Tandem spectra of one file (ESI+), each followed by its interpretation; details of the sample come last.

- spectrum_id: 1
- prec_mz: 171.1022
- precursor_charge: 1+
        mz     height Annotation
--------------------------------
   80.0577       0.04
   81.0696       0.06 C6H9+ (loss of C3H6O3)
   83.0848       0.23 C6H11+ (loss of C3H4O3)
   91.1138       0.04
   93.0723       0.03
   96.9764       0.05
   97.1019       0.54 C7H13+ (loss of C2H2O3)
   98.1063       0.08
  101.0956       0.05 C6H13O+ (loss of C3H2O2)
  107.0857       0.10 C8H11+ (loss of CH2O2 + H2O)
  108.0882       0.05
  109.0610       0.04
  109.0976       0.05
  125.0960       1.00 C8H13O+ (loss of CH2O2)
  126.1010       0.13
  131.0104       0.04
  135.0791       0.08 C9H11O+ (loss of 2 H2O)
  137.0493       0.04
  143.1077       0.11 C8H15O2+ (loss of CO)
  153.0909       0.17 C9H13O2+ (loss of H2O)
  159.0714       0.04
  171.1013       0.24 precursor
ID: Ion formula C9H15O3+; adduct and structure open. Retention time: 199 s.

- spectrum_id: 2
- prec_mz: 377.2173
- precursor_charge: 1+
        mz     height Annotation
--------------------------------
   83.0887       0.02
   95.0846       0.02
   97.1011       0.09   C7H13+
  107.0844       0.03
  125.0952       0.23  C8H13O+
  143.1074       0.03
  144.1095       0.02
  153.0906       0.08 C9H13O2+
  158.1150       0.07
  158.1400       0.02
  171.1023       1.00 C9H15O3+
  172.1048       0.08
  172.1318       0.07
  179.0708       0.03
  189.1128       0.87 C9H17O4+
  190.1142       0.14
  205.0874       0.02
  245.0723       0.02
  248.1380       0.02
  345.1349       0.02
  357.1362       0.03
  375.1943       0.02
ID: Ion formula C18H33O8+; adduct and structure open. Retention time: 199 s.

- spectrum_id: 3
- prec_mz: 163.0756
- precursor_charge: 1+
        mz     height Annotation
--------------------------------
   93.0694       0.09 C7H9+ (loss of C3H2O2)
   97.0253       0.11
   97.9913       0.08
  105.0334       1.00 C7H5O+ (loss of C3H6O)
  106.0399       0.12
  117.0700       0.16 C9H9+ (loss of CH2O2)
  121.9744       0.09
  123.0386       0.09
  126.0963       0.09
  131.0012       0.10
  131.0490       0.13 C9H7O+ (loss of CH4O)
  133.0642       0.09 C9H9O+ (loss of CH2O)
  135.0092       0.08
  138.9838       0.14
  139.9802       0.13
  143.0754       0.09
  144.0641       0.12
  145.0665       0.16
  154.0562       0.09
  160.0684       0.11
  161.0408       0.08
  163.0753       0.89 precursor
ID: C10H11O2+; most likely C10H10O2 as [M+H]+. No structure assigned. Retention time: 215 s.
Possible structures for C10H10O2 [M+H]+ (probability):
Benzoylacetone, CC(=O)CC(=O)c1ccccc1: 0.31
Allyl benzoate, C=CCOC(=O)c1ccccc1: 0.13
cyclopropyl benzoate, O=C(OC1CC1)c1ccccc1: 0.05
something else: 0.51

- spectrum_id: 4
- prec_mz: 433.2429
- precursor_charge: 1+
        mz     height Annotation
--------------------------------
   97.1024       0.11   C7H13+
  107.0839       0.06
  125.0954       0.27  C8H13O+
  126.0987       0.07
  171.1022       0.37 C9H15O3+
  175.1108       0.06 C12H15O+
  189.1124       0.12 C9H17O4+
  191.1150       0.09
  201.1251       0.08
  227.1290       0.52 C12H19O4+
  228.1343       0.10
  235.1323       0.07 C14H19O3+
  245.1395       1.00 C12H21O5+
  246.1447       0.13
  261.1068       0.10
  289.1443       0.08
  295.1516       0.13
  397.2203       0.18 C21H33O7+ (loss of 2 H2O)
  398.2243       0.08
  415.2322       0.45 C21H35O8+ (loss of H2O)
  416.2345       0.19
  416.2737       0.11
ID: Best ion formula, uncertain: C21H37O9+. Retention time: 264 s.

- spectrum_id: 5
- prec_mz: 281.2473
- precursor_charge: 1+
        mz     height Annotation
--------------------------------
   83.0861       0.30   C6H11+
   95.0843       0.28   C7H11+
   97.1012       0.66   C7H13+
  109.1022       0.29   C8H13+
  111.1172       0.44   C8H15+
  121.1036       0.18
  125.1324       0.21   C9H17+
  133.1025       0.17  C10H13+
  139.1485       0.17  C10H19+
  151.1121       0.18 C10H15O+
  151.1469       0.16  C11H19+
  155.1035       0.15
  161.1359       0.21
  179.1802       0.17  C13H23+
  181.1594       0.15 C12H21O+
  183.1368       0.15 C11H19O2+ (loss of C7H14)
  193.1591       0.18 C13H21O+ (loss of C5H12O)
  197.1516       0.16
  221.2287       0.15 C16H29+ (loss of C2H4O2)
  245.2276       0.47 C18H29+ (loss of 2 H2O)
  263.2380       1.00 C18H31O+ (loss of H2O)
  281.2484       0.31 precursor
ID: Ion formula C18H33O2+; adduct and structure open. Retention time: 379 s.

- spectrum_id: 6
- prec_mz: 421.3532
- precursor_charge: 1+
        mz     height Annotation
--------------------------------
   85.1010       0.06   C6H13+
   89.0597       0.28
   97.1011       0.02   C7H13+
   99.1177       0.04   C7H15+
  107.0711       0.03
  111.1183       0.02   C8H15+
  113.1313       0.05   C8H17+
  127.1482       0.03   C9H19+
  133.0855       0.44
  134.0895       0.04
  151.0971       0.05 C6H15O4+
  177.1124       0.15
  183.2117       0.04  C13H27+
  184.2128       0.03
  195.1251       0.06
  221.1373       0.05
  227.2400       0.04
  239.1500       1.00 C10H23O6+
  240.1516       0.16
  316.2959       0.02
  377.3253       0.03
  421.3534       0.67
ID: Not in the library, but it fragments like Laureth-5 (CCCCCCCCCCCCOCCOCCOCCOCCOCCO) offset by +14.0157 = +CH2. (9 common, 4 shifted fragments) So [M+H]+ of C23H48O6. Suggests one more CH2 (methylated form or homolog). Treat the relationship as a lead only. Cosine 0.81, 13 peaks. Retention time: 417 s.

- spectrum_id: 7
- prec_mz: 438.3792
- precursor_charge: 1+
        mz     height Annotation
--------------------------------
   89.0597       0.15
  113.1324       0.02
  119.0851       0.02
  127.1494       0.02
  133.0859       0.23
  151.1013       0.02
  177.1115       0.08
  183.2066       0.03
  195.1214       0.03
  199.1302       0.02
  230.1472       0.02
  239.1492       0.35 C10H23O6+
  240.1530       0.04
  252.1670       0.03
  265.1562       0.02
  348.7197       0.02
  377.3264       0.02
  421.3525       1.00 C23H49O6+ (loss of NH3)
  422.3552       0.22
  422.4068       0.02
  423.3600       0.03
  438.3796       0.12 precursor
ID: C23H52NO6+; most likely C23H48O6 as [M+NH4]+. No structure assigned. Retention time: 417 s.
Possible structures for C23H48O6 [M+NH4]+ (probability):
2-[2-[2-[2-(2-tridecoxyethoxy)ethoxy]ethoxy]ethoxy]ethanol, CCCCCCCCCCCCCOCCOCCOCCOCCOCCO: 0.37
CCCCCCCCCCC(C)COCCOCCOCCOCCOCCO (in silico): 0.03
something else: 0.60

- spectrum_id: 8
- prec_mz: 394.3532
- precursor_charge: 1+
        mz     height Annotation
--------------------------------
   85.1021       0.03
   89.0600       0.11
   99.1161       0.04
  107.0694       0.02
  133.0862       0.16
  135.0934       0.02
  139.0495       0.02
  150.9481       0.02
  151.0953       0.06 C6H15O4+
  177.1125       0.07
  183.2115       0.03
  195.1235       0.59 C8H19O5+
  196.1271       0.07
  243.1512       0.02
  282.1457       0.02
  296.1889       0.02
  307.2151       0.02
  333.2963       0.02
  377.3276       1.00 C21H45O5+ (loss of NH3)
  378.3320       0.24
  379.3391       0.08
  394.3563       0.04 precursor
ID: C21H48NO5+; most likely C21H44O5 as [M+NH4]+. No structure assigned. Retention time: 421 s.
Possible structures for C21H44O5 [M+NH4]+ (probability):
2-[2-[2-(2-tridecoxyethoxy)ethoxy]ethoxy]ethanol, CCCCCCCCCCCCCOCCOCCOCCOCCO: 0.25
2-[2-[2-[2-(11-methyldodecoxy)ethoxy]ethoxy]ethoxy]ethanol, CC(C)CCCCCCCCCCOCCOCCOCCOCCO: 0.03
something else: 0.72

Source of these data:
Sample origin: Homo sapiens
Acquired on: maXis (Bruker Daltonics maXis series)
Preparation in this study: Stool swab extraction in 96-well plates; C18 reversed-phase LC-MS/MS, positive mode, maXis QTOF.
Material: human stool
Dataset: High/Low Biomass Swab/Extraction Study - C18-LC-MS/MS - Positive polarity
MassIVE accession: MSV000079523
